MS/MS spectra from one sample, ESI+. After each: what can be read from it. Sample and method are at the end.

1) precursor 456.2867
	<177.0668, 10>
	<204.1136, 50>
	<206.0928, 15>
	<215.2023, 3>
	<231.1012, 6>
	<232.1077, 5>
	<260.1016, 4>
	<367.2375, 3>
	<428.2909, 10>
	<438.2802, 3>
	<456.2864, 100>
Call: No confident match or formula. Retention 50.8 min.

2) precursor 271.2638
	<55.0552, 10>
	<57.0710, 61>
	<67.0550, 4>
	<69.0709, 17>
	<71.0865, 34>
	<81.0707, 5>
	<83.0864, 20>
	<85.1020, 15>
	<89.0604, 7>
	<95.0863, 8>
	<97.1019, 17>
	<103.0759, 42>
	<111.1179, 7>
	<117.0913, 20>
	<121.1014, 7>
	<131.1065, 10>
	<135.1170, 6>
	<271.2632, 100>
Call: Assigned ions: 117.0913 C6H13O2+, 103.0759 C5H11O2+, 83.0864 C6H11+, 71.0865 C5H11+, 69.0709 C5H9+, 57.0710 C4H9+. C17H35O2+; most likely C17H34O2 as [M+H]+. No structure assigned. Class: Fatty Acyls. Confidence 0.99. Retention 50.9 min.
Possible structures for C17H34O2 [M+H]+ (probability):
Methyl hexadecanoate, CCCCCCCCCCCCCCCC(=O)OC, p=0.38
not listed, p=0.62

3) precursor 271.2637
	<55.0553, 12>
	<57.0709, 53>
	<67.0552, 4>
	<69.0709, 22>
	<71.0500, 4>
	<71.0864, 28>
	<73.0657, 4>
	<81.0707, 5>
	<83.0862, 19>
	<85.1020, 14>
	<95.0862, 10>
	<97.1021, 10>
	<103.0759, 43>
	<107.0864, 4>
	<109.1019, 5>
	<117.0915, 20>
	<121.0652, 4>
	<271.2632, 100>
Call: Fragment formulas: 103.0759 C5H11O2+, 57.0709 C4H9+. C17H35O2+; most likely C17H34O2 as [M+H]+. No structure assigned. Class: Fatty Acyls. Confidence 0.98. Retention 50.9 min.
Possible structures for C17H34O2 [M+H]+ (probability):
Methyl hexadecanoate, CCCCCCCCCCCCCCCC(=O)OC, p=0.38
not listed, p=0.62

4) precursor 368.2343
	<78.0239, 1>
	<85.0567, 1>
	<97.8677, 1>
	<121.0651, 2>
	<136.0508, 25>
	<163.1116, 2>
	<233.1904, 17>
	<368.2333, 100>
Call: Main product ions: 136.0508 C6H6N3O+, 121.0651 C8H9O+. C22H30N3O2+ fits the precursor and fragments; [M+H]+ of C22H29N3O2. Structure not assigned. Retention 50.9 min.

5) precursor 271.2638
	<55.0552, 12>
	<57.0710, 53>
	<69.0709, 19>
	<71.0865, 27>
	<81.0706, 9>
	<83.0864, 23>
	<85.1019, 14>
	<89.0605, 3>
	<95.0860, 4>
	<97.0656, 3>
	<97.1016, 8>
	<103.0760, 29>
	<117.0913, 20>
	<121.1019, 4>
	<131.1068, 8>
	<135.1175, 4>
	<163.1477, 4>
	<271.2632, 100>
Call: C17H35O2+; most likely C17H34O2 as [M+H]+. No structure assigned. Class: Fatty Acyls. Confidence 0.99. Retention 50.9 min.
Possible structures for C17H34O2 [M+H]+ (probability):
Methyl hexadecanoate, CCCCCCCCCCCCCCCC(=O)OC, p=0.38
not listed, p=0.62

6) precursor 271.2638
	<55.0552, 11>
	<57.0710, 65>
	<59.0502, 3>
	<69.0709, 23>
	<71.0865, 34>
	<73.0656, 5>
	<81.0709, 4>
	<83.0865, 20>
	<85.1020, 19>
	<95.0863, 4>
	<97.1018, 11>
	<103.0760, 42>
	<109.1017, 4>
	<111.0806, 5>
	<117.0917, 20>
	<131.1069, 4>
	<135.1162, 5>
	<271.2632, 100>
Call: Assigned ions: 103.0760 C5H11O2+, 57.0710 C4H9+. C17H35O2+; most likely C17H34O2 as [M+H]+. No structure assigned. Class: Fatty Acyls. Confidence 0.98. Retention 50.9 min.
Possible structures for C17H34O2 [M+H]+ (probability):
Methyl hexadecanoate, CCCCCCCCCCCCCCCC(=O)OC, p=0.38
not listed, p=0.62

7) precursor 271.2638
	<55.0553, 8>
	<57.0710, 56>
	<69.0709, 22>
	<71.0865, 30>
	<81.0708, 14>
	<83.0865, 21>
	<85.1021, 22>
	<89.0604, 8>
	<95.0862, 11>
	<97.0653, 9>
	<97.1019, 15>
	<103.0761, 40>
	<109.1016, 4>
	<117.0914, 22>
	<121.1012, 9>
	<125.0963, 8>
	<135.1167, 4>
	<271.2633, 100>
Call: Fragment formulas: 103.0761 C5H11O2+, 71.0865 C5H11+, 57.0710 C4H9+. C17H35O2+; most likely C17H34O2 as [M+H]+. No structure assigned. Class: Fatty Acyls. Confidence 0.99. Retention 51.0 min.
Possible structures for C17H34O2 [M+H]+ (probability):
Methyl hexadecanoate, CCCCCCCCCCCCCCCC(=O)OC, p=0.38
not listed, p=0.62

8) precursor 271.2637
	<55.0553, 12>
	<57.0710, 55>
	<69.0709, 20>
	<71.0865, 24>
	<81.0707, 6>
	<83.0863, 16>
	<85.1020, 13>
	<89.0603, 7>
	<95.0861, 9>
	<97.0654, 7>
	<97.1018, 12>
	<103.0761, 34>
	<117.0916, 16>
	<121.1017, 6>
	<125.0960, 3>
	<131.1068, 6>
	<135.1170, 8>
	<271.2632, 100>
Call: Fragments: 117.0916 C6H13O2+, 103.0761 C5H11O2+, 83.0863 C6H11+, 71.0865 C5H11+, 69.0709 C5H9+, 57.0710 C4H9+. C17H35O2+; most likely C17H34O2 as [M+H]+. No structure assigned. Class: Fatty Acyls. Confidence 0.99. Retention 51.0 min.
Possible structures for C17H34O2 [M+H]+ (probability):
Methyl hexadecanoate, CCCCCCCCCCCCCCCC(=O)OC, p=0.38
not listed, p=0.62

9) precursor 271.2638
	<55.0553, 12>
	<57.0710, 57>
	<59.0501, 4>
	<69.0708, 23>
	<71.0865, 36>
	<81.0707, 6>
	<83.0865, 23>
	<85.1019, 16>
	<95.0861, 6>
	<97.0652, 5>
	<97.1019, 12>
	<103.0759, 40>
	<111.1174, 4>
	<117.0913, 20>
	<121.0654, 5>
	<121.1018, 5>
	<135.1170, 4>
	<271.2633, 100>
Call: Peaks explained: 103.0759 C5H11O2+, 71.0865 C5H11+, 57.0710 C4H9+. C17H35O2+; most likely C17H34O2 as [M+H]+. No structure assigned. Class: Fatty Acyls. Confidence 0.98. Retention 51.1 min.
Possible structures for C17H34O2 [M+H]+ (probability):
Methyl hexadecanoate, CCCCCCCCCCCCCCCC(=O)OC, p=0.38
not listed, p=0.62

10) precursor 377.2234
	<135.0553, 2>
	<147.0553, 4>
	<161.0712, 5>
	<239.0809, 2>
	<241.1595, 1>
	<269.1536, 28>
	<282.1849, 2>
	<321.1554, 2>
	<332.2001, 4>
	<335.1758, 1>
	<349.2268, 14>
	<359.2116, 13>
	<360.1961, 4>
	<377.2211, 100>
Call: Not annotated. Retention 51.1 min.

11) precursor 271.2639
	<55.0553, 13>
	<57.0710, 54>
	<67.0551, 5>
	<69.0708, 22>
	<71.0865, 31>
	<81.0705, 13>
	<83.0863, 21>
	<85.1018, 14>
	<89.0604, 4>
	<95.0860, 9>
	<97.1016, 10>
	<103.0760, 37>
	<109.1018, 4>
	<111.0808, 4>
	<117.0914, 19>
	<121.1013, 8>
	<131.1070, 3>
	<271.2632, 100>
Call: Fragment formulas: 103.0760 C5H11O2+, 71.0865 C5H11+, 69.0708 C5H9+, 57.0710 C4H9+. C17H35O2+; most likely C17H34O2 as [M+H]+. No structure assigned. Class: Fatty Acyls. Confidence 0.99. Retention 51.2 min.
Possible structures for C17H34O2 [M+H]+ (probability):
Methyl hexadecanoate, CCCCCCCCCCCCCCCC(=O)OC, p=0.38
not listed, p=0.62

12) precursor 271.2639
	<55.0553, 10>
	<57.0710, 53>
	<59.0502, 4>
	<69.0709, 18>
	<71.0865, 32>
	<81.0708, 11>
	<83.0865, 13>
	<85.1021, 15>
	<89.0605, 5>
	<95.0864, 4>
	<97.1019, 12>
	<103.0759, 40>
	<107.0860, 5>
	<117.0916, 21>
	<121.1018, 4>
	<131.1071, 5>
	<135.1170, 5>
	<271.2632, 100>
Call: Peaks explained: 103.0759 C5H11O2+, 71.0865 C5H11+, 57.0710 C4H9+. C17H35O2+; most likely C17H34O2 as [M+H]+. No structure assigned. Class: Fatty Acyls. Confidence 0.99. Retention 51.3 min.
Possible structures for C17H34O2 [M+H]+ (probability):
Methyl hexadecanoate, CCCCCCCCCCCCCCCC(=O)OC, p=0.38
not listed, p=0.62

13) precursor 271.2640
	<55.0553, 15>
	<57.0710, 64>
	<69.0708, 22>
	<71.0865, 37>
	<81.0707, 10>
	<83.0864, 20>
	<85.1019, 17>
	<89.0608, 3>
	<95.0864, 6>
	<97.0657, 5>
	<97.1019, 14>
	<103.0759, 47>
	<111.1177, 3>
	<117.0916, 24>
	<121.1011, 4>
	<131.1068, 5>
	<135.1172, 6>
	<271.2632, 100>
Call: Fragment formulas: 103.0759 C5H11O2+, 71.0865 C5H11+, 57.0710 C4H9+. C17H35O2+; most likely C17H34O2 as [M+H]+. No structure assigned. Class: Fatty Acyls. Confidence 0.98. Retention 51.4 min.
Possible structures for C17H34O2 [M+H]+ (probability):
Methyl hexadecanoate, CCCCCCCCCCCCCCCC(=O)OC, p=0.38
not listed, p=0.62

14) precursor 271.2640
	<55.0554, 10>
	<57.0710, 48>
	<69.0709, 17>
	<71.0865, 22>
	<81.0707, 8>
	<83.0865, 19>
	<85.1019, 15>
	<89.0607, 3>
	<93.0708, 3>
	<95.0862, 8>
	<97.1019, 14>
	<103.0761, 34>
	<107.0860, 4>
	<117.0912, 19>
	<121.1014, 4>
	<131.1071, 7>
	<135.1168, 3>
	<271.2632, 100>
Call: Fragments: 103.0761 C5H11O2+, 83.0865 C6H11+, 71.0865 C5H11+, 57.0710 C4H9+. C17H35O2+; most likely C17H34O2 as [M+H]+. No structure assigned. Class: Fatty Acyls. Confidence 0.98. Retention 51.4 min.
Possible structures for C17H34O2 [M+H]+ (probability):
Methyl hexadecanoate, CCCCCCCCCCCCCCCC(=O)OC, p=0.38
not listed, p=0.62

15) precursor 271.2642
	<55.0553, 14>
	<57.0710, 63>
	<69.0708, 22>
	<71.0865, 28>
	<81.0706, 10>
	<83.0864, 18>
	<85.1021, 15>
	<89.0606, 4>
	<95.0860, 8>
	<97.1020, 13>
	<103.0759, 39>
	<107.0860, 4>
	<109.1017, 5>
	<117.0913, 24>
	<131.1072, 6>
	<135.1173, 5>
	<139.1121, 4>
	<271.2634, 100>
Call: Main product ions: 117.0913 C6H13O2+, 103.0759 C5H11O2+, 83.0864 C6H11+, 71.0865 C5H11+, 69.0708 C5H9+, 57.0710 C4H9+. C17H35O2+; most likely C17H34O2 as [M+H]+. No structure assigned. Class: Fatty Acyls. Confidence 0.98. Retention 51.4 min.
Possible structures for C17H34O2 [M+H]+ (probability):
Methyl hexadecanoate, CCCCCCCCCCCCCCCC(=O)OC, p=0.38
not listed, p=0.62

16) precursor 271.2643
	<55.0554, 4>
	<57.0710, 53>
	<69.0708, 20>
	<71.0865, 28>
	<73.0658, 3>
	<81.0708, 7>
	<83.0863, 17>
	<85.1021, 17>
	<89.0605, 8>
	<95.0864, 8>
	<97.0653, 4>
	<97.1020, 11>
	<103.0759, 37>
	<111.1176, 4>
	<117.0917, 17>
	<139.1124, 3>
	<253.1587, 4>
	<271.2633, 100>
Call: Peaks explained: 103.0759 C5H11O2+, 71.0865 C5H11+, 69.0708 C5H9+, 57.0710 C4H9+. C17H35O2+; most likely C17H34O2 as [M+H]+. No structure assigned. Class: Fatty Acyls. Confidence 0.98. Retention 51.5 min.
Possible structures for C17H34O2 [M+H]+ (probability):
Methyl hexadecanoate, CCCCCCCCCCCCCCCC(=O)OC, p=0.38
not listed, p=0.62

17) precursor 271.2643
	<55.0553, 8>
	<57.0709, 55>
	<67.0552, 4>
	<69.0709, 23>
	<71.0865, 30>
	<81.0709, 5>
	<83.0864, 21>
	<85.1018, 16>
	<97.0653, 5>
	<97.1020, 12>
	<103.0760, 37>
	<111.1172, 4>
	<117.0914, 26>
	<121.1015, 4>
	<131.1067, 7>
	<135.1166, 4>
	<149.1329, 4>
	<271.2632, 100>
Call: Peaks explained: 117.0914 C6H13O2+, 103.0760 C5H11O2+, 83.0864 C6H11+, 71.0865 C5H11+, 69.0709 C5H9+, 57.0709 C4H9+. C17H35O2+; most likely C17H34O2 as [M+H]+. No structure assigned. Class: Fatty Acyls. Confidence 0.98. Retention 51.5 min.
Possible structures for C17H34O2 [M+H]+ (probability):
Methyl hexadecanoate, CCCCCCCCCCCCCCCC(=O)OC, p=0.38
not listed, p=0.62

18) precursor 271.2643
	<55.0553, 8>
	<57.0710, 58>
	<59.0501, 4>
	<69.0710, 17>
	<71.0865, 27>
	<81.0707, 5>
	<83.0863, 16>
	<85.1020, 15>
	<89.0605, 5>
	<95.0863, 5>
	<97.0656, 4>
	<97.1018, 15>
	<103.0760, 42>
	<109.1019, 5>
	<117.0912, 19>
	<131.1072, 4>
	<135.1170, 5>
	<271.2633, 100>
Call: Main product ions: 117.0912 C6H13O2+, 103.0760 C5H11O2+, 83.0863 C6H11+, 71.0865 C5H11+, 69.0710 C5H9+, 57.0710 C4H9+. C17H35O2+; most likely C17H34O2 as [M+H]+. No structure assigned. Class: Fatty Acyls. Confidence 0.98. Retention 51.5 min.
Possible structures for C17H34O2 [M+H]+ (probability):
Methyl hexadecanoate, CCCCCCCCCCCCCCCC(=O)OC, p=0.38
not listed, p=0.62

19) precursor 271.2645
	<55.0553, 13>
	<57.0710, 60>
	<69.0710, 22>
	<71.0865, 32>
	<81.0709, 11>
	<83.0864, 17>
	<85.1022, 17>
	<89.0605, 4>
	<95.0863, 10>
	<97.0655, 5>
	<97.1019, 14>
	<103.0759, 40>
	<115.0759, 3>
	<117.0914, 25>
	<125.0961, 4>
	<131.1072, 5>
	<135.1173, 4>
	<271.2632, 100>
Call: Fragments: 117.0914 C6H13O2+, 103.0759 C5H11O2+, 71.0865 C5H11+, 57.0710 C4H9+. C17H35O2+; most likely C17H34O2 as [M+H]+. No structure assigned. Class: Fatty Acyls. Confidence 0.99. Retention 51.5 min.
Possible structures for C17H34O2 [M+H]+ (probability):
Methyl hexadecanoate, CCCCCCCCCCCCCCCC(=O)OC, p=0.38
not listed, p=0.62

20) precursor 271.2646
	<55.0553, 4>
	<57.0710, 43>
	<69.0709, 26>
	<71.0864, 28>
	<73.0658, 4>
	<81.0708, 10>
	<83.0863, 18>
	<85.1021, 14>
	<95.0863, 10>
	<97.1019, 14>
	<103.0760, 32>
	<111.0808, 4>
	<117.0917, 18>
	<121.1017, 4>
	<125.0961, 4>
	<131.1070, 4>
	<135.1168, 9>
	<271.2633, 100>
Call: Fragments: 117.0917 C6H13O2+, 103.0760 C5H11O2+, 83.0863 C6H11+, 71.0864 C5H11+, 69.0709 C5H9+, 57.0710 C4H9+. C17H35O2+; most likely C17H34O2 as [M+H]+. No structure assigned. Class: Fatty Acyls. Confidence 0.99. Retention 51.6 min.
Possible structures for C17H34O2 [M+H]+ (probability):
Methyl hexadecanoate, CCCCCCCCCCCCCCCC(=O)OC, p=0.38
not listed, p=0.62

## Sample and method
Sample origin: Streptomyces coelicolor
Instrument: Diones UltiMate 3000
Preparation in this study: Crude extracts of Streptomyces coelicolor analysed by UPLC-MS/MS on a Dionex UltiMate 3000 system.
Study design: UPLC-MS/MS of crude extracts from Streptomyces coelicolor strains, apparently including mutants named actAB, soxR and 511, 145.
Study: Streptomyces data August 2019
Accession: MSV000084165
